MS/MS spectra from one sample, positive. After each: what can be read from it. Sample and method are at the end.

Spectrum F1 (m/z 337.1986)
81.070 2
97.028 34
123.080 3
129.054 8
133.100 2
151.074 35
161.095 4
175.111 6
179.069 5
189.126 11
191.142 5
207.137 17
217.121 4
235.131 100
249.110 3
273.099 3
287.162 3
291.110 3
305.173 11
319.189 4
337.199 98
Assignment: C19H29O5+; most likely C19H28O5 as [M+H]+. No structure assigned. (p = 0.83). Observed at 411 s.
Peak formulas, by exact mass: m/z 337.199 precursor; m/z 319.189 C19H27O4+ loss of H2O; m/z 305.173 C18H25O4+ loss of CH4O; m/z 235.131 C14H19O3+; m/z 217.121 C14H17O2+; m/z 207.137 C13H19O2+; m/z 191.142 C13H19O+; m/z 189.126 C13H17O+; m/z 179.069 C10H11O3+; m/z 175.111 C12H15O+; m/z 151.074 C9H11O2+; m/z 129.054 C6H9O3+; m/z 97.028 C5H5O2+

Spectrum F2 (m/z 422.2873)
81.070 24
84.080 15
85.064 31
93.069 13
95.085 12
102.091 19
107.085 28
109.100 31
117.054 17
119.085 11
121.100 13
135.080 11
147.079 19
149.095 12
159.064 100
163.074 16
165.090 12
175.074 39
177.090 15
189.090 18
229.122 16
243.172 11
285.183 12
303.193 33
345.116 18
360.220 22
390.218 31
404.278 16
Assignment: Ion formula C24H40NO5+; adduct and structure open. (p = 0.94). Observed at 412 s.
Peak formulas, by exact mass: m/z 404.278 C24H38NO4+ loss of H2O; m/z 303.193 C19H27O3+; m/z 243.172 C17H23O+; m/z 229.122 C15H17O2+; m/z 189.090 C12H13O2+; m/z 177.090 C11H13O2+; m/z 175.074 C11H11O2+; m/z 165.090 C10H13O2+; m/z 163.074 C10H11O2+; m/z 159.064 C7H11O4+; m/z 149.095 C10H13O+; m/z 147.079 C10H11O+; m/z 135.080 C9H11O+; m/z 121.100 C9H13+; m/z 119.085 C9H11+; m/z 117.054 C5H9O3+; m/z 109.100 C8H13+; m/z 107.085 C8H11+; m/z 102.091 C5H12NO+; m/z 95.085 C7H11+; m/z 93.069 C7H9+; m/z 85.064 C5H9O+; m/z 84.080 C5H10N+; m/z 81.070 C6H9+

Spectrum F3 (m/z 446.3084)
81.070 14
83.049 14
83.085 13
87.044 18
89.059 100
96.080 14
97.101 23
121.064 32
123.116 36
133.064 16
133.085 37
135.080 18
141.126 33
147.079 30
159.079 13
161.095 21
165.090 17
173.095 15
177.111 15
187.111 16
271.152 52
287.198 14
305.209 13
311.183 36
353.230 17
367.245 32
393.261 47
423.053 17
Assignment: C23H44NO7+; most likely C23H40O7 as [M+NH4]+. No structure assigned. Likely class: Benzene and substituted derivatives. (p = 0.97). Observed at 413 s.
Peak formulas, by exact mass: m/z 393.261 C23H37O5+ loss of 2 H2O + NH3; m/z 367.245 C21H35O5+ loss of C2H9NO2; m/z 353.230 C20H33O5+ loss of C3H11NO2; m/z 271.152 C14H23O5+; m/z 187.111 C13H15O+; m/z 177.111 C8H17O4+; m/z 173.095 C12H13O+; m/z 165.090 C10H13O2+; m/z 161.095 C11H13O+; m/z 159.079 C11H11O+; m/z 147.079 C10H11O+; m/z 141.126 C9H17O+; m/z 135.080 C9H11O+; m/z 133.085 C6H13O3+; m/z 133.064 C9H9O+; m/z 123.116 C9H15+; m/z 121.064 C8H9O+; m/z 97.101 C7H13+; m/z 89.059 C4H9O2+; m/z 87.044 C4H7O2+; m/z 83.085 C6H11+; m/z 83.049 C5H7O+; m/z 81.070 C6H9+

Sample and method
Source given for the study: environmental samples
MS platform: Q Exactive
Study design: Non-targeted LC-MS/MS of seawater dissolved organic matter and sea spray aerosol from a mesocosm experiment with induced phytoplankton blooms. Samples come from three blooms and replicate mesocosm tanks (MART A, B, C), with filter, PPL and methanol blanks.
Material: sea spray aerosol
Bloom: 3
Setting: BEAST 2018 mesocosm experiment
Title: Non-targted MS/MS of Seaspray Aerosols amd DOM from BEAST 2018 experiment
